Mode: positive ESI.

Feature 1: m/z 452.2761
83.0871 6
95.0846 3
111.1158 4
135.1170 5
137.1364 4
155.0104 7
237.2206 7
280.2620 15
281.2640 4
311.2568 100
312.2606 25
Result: Fragments are those of a lysophosphatidylethanolamine. Mass fits LPE 16:1, C21H42NO7P, as [M+H]+. RT 6.2 min.
Peaks:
311.2568 C19H35O3+
280.2620 C18H34NO+
237.2206 C16H29O+
155.0104 C3H8O5P+
135.1170 C10H15+

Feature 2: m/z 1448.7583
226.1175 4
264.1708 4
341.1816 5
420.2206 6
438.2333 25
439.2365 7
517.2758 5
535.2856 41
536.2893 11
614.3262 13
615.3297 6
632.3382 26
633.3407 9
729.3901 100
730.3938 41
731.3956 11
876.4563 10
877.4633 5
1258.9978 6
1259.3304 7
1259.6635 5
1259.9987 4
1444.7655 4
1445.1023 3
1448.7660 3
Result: Unknown. RT 4.5 min.

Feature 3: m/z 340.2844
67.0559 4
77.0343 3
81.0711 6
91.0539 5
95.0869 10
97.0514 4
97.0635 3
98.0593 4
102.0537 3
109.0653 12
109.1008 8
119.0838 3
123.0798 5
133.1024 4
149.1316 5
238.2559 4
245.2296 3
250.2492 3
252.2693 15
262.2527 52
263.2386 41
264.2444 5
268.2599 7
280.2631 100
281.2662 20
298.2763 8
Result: Ion formula C20H38NO3+; adduct and structure open. Estimated probability 1.00. RT 6.2 min.
Peaks:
298.2763 C18H36NO2+ (loss of C2H2O)
280.2631 C18H34NO+ (loss of C2H4O2)
263.2386 C18H31O+ (loss of C2H7NO2)
262.2527 C18H32N+ (loss of C2H6O3)
252.2693 C17H34N+ (loss of C3H4O3)
149.1316 C11H17+
123.0798 C8H11O+
109.1008 C8H13+
109.0653 C7H9O+
98.0593 C5H8NO+
95.0869 C7H11+
91.0539 C7H7+
81.0711 C6H9+
Ranked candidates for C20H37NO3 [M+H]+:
39% N-[(E,2S)-1-hydroxy-3-oxooctadec-4-en-2-yl]acetamide, CCCCCCCCCCCCCC=CC(=O)C(CO)NC(C)=O
5% N-(4-oxo-6-tridecyloxan-3-yl)acetamide, CCCCCCCCCCCCCC1CC(=O)C(NC(C)=O)CO1
3% CCCCCCCCCCCCCC=CC(=O)C(N)COC(C)=O (in silico)
53% something else

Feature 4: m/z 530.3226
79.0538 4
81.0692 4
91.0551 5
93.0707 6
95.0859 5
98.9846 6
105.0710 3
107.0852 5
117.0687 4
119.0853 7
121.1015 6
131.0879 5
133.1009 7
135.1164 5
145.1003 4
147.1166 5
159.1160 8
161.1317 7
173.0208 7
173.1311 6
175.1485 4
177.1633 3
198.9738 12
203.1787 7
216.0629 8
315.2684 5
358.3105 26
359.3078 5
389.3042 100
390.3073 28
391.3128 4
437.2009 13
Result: LPE 22:4, C27H48NO7P, [M+H]+; lysophosphatidylethanolamine by its class-specific fragments. Double-bond position and branching are not determined. RT 6.8 min.
Peaks:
389.3042 C25H41O3+
358.3105 C24H40NO+
315.2684 C22H35O+
216.0629 C5H15NO6P+
203.1787 C15H23+
173.0208 C3H10O6P+
161.1317 C12H17+
159.1160 C12H15+
147.1166 C11H15+
135.1164 C10H15+
133.1009 C10H13+
121.1015 C9H13+
119.0853 C9H11+
107.0852 C8H11+
98.9846 H4O4P+
95.0859 C7H11+
93.0707 C7H9+
91.0551 C7H7+
81.0692 C6H9+

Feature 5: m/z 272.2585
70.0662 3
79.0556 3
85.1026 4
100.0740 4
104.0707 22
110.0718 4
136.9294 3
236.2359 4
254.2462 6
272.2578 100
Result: Likely formula C16H33NO2 ([M+H]+, ion C16H34NO2+). Estimated probability 0.84. RT 5.6 min.
Peaks:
272.2578 C16H34NO2+ precursor
254.2462 C16H32NO+ (loss of H2O)
236.2359 C16H30N+ (loss of 2 H2O)
104.0707 C4H10NO2+
85.1026 C6H13+
79.0556 C6H7+
70.0662 C4H8N+
Ranked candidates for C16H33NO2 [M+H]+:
45% 2-(Dodecyldimethylammonio)acetate, CCCCCCCCCCCC[N+](C)(C)CC(=O)[O-]
6% 4-dodecyl-4-oxidomorpholin-4-ium, CCCCCCCCCCCC[N+]1([O-])CCOCC1
49% something else

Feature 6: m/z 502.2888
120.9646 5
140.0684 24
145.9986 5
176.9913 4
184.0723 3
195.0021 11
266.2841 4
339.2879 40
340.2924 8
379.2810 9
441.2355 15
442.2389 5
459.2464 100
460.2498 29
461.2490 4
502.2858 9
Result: Level 3: C23H46NO7P | [M+Na]+ | LPE 18:1 or isomer. Belongs to lysophosphatidylethanolamine. RT 6.7 min.
Peaks:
502.2858 C23H46NNaO7P+ precursor
459.2464 C21H41NaO7P+ (loss of C2H5N)
441.2355 C21H39NaO6P+ (loss of C2H7NO)
379.2810 C21H40NaO4+
195.0021 C3H9NaO6P+
145.9986 C2H6NNaO3P+

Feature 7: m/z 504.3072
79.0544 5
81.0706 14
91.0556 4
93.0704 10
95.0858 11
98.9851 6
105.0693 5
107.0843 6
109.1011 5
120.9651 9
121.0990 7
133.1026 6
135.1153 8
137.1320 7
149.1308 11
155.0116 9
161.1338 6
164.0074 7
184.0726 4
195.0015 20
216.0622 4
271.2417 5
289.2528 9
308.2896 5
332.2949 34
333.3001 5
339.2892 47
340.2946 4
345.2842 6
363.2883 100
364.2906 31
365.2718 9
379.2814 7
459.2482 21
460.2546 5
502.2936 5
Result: [M+H]+ of LPE 20:3, C25H46NO7P (rule-based lipid annotation). Double-bond position and branching are not determined. RT 6.6 min.
Peaks:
459.2482 C23H40O7P+ (loss of C2H7N)
365.2718 C22H37O4+
363.2883 C23H39O3+
339.2892 C21H39O3+
332.2949 C22H38NO+
289.2528 C20H33O+
271.2417 C20H31+
216.0622 C5H15NO6P+
161.1338 C12H17+
155.0116 C3H8O5P+
137.1320 C10H17+
133.1026 C10H13+
109.1011 C8H13+
105.0693 C8H9+
98.9851 H4O4P+
95.0858 C7H11+
93.0704 C7H9+
91.0556 C7H7+
81.0706 C6H9+
79.0544 C6H7+

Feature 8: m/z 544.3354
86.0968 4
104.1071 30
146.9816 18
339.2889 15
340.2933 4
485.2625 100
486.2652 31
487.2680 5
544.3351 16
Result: Likely formula C26H52NO7P ([M+Na]+, ion C26H52NNaO7P+). Likely class: Glycerophospholipids. Estimated probability 0.99. RT 6.8 min.
Peaks:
544.3351 C26H52NNaO7P+ precursor
485.2625 C23H43NaO7P+ (loss of C3H9N)
146.9816 C2H5NaO4P+
104.1071 C5H14NO+
86.0968 C5H12N+

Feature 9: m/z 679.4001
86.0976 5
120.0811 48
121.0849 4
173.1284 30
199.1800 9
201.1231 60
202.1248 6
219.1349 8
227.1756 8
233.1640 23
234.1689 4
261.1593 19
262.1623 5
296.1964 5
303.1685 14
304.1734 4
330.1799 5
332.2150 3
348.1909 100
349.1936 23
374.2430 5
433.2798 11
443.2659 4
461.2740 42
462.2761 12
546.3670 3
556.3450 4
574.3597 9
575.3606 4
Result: Likely formula C33H54N6O9 ([M+H]+, ion C33H55N6O9+). Likely class: Polypeptides. Estimated probability 0.99. RT 4.2 min.
Peaks:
574.3597 C30H48N5O6+
556.3450 C29H50NO9+
296.1964 C15H26N3O3+
261.1593 C15H21N2O2+
227.1756 C12H23N2O2+
201.1231 C9H17N2O3+
199.1800 C11H23N2O+
173.1284 C8H17N2O2+
120.0811 C8H10N+
86.0976 C5H12N+

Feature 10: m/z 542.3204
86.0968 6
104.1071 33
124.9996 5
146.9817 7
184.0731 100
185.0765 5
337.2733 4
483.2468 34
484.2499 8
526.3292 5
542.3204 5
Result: Ion formula C26H50NNaO7P+; adduct and structure open. Likely class: Glycerophospholipids. Estimated probability 0.97. RT 6.5 min.
Peaks:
542.3204 C26H50NNaO7P+ precursor
483.2468 C23H41NaO7P+ (loss of C3H9N)
146.9817 C2H5NaO4P+
104.1071 C5H14NO+
86.0968 C5H12N+

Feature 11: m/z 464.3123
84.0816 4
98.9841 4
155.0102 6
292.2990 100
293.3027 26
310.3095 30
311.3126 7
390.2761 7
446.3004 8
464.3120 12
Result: LPE O-18:2, C23H46NO6P, [M+H]+ (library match). (ether lysophosphatidylethanolamine). RT 6.9 min.
Peaks:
464.3120 C23H47NO6P+ precursor
446.3004 C23H45NO5P+ (loss of H2O)
390.2761 C20H41NO4P+ (loss of C3H6O2)
310.3095 C20H40NO+
292.2990 C20H38N+
155.0102 C3H8O5P+

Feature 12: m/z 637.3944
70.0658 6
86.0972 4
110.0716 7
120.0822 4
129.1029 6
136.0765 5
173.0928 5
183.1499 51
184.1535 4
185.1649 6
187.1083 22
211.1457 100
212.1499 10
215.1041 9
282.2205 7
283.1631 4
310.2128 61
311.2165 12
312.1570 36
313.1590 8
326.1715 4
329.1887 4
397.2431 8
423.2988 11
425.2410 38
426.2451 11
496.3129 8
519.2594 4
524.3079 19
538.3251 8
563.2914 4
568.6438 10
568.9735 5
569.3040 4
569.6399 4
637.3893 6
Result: Likely formula C31H52N6O8 ([M+H]+, ion C31H53N6O8+). Estimated probability 0.95. RT 3.8 min.
Peaks:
637.3893 C31H53N6O8+ precursor
538.3251 C26H44N5O7+ (loss of C5H9NO)
524.3079 C25H42N5O7+
496.3129 C24H42N5O6+
425.2410 C20H33N4O6+
312.1570 C14H22N3O5+
310.2128 C16H28N3O3+
282.2205 C20H28N+
211.1457 C11H19N2O2+
187.1083 C8H15N2O3+
185.1649 C10H21N2O+
183.1499 C10H19N2O+
173.0928 C7H13N2O3+
136.0765 C8H10NO+
129.1029 C6H13N2O+
120.0822 C8H10N+
110.0716 C5H8N3+
86.0972 C5H12N+
70.0658 C4H8N+

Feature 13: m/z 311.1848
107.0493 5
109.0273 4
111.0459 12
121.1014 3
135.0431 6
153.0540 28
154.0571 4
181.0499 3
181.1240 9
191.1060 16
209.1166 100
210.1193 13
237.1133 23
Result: Likely formula C17H26O5 ([M+H]+, ion C17H27O5+). Estimated probability 0.90. RT 5.5 min.
Peaks:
237.1133 C13H17O4+ (loss of C4H10O)
209.1166 C12H17O3+
191.1060 C12H15O2+
181.1240 C11H17O2+
153.0540 C8H9O3+
135.0431 C8H7O2+
109.0273 C6H5O2+
107.0493 C7H7O+

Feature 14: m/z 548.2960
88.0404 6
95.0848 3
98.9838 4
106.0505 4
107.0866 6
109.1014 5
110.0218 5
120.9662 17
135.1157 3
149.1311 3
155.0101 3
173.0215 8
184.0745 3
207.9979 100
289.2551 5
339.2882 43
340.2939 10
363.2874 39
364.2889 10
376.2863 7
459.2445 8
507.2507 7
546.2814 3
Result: Ion formula C26H47NO9P+; adduct and structure open. Likely class: Glycerophospholipids. Estimated probability 1.00. RT 6.5 min.
Peaks:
376.2863 C23H38NO3+
363.2874 C23H39O3+
339.2882 C21H39O3+
289.2551 C20H33O+
173.0215 C3H10O6P+
109.1014 C8H13+
107.0866 C8H11+
106.0505 C3H8NO3+
88.0404 C3H6NO2+

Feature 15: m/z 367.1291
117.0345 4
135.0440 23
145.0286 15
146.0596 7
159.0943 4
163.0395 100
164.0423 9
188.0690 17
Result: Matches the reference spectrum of N-Caffeoyltryptophan. Formula C20H18N2O5, ion [M+H]+, structure O=C(C=Cc1ccc(O)c(O)c1)NC(Cc1c[nH]c2ccccc12)C(=O)O. Class: Carboxylic acids and derivatives. RT 4.2 min.
Peaks:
163.0395 C9H7O3+ caffeoyl acylium
146.0596 C9H8NO+
145.0286 C9H5O2+
135.0440 C8H7O2+ (*C=Cc1ccc(O)c(O)c1)
117.0345 C8H5O+

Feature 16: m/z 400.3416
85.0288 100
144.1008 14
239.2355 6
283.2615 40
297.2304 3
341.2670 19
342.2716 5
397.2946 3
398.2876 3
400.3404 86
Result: Level 3: CAR 16:0 | C23H45NO4 | [M+H]+. Branching and the place of the chain on the backbone are not determined. RT 6.8 min.
Peaks:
400.3404 C23H46NO4+ precursor
341.2670 C20H37O4+ (loss of C3H9N)
283.2615 C18H35O2+
239.2355 C16H31O+
144.1008 C7H14NO2+
85.0288 C4H5O2+

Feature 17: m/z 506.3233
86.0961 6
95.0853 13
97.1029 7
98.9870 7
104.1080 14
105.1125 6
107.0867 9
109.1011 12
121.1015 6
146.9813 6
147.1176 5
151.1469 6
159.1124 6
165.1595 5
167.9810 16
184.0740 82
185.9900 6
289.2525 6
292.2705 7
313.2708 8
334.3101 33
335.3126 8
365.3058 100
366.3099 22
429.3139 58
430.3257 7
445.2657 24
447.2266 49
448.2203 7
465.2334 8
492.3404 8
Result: Ion formula C25H49NO7P+; adduct and structure open. Likely class: Glycerophospholipids. Estimated probability 0.97. RT 6.9 min.
Peaks:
429.3139 C24H46O4P+ (loss of CH3NO3)
365.3058 C23H41O3+
334.3101 C22H40NO+
289.2525 C20H33O+
184.0740 C5H15NO4P+
147.1176 C11H15+
121.1015 C9H13+
109.1011 C8H13+
107.0867 C8H11+
104.1080 C5H14NO+
95.0853 C7H11+
86.0961 C5H12N+

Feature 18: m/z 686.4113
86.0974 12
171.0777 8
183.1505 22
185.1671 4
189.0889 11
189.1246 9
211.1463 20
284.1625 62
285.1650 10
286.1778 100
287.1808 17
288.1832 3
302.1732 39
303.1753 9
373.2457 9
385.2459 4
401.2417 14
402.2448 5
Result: Likely formula C31H55N7O10 ([M+H]+, ion C31H56N7O10+). Likely class: Carboxylic acids and derivatives. Estimated probability 0.92. RT 3.7 min.
Peaks:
373.2457 C17H33N4O5+
189.1246 C8H17N2O3+
183.1505 C10H19N2O+
171.0777 C7H11N2O3+
86.0974 C5H12N+

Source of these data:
Species: Homo sapiens
Acquired on: maXis
Preparation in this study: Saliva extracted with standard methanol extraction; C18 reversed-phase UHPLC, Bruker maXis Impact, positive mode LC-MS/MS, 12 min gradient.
Time: time point 4
Extract: methanol
Material: saliva
Data set: SEED - Saliva Metabolomics
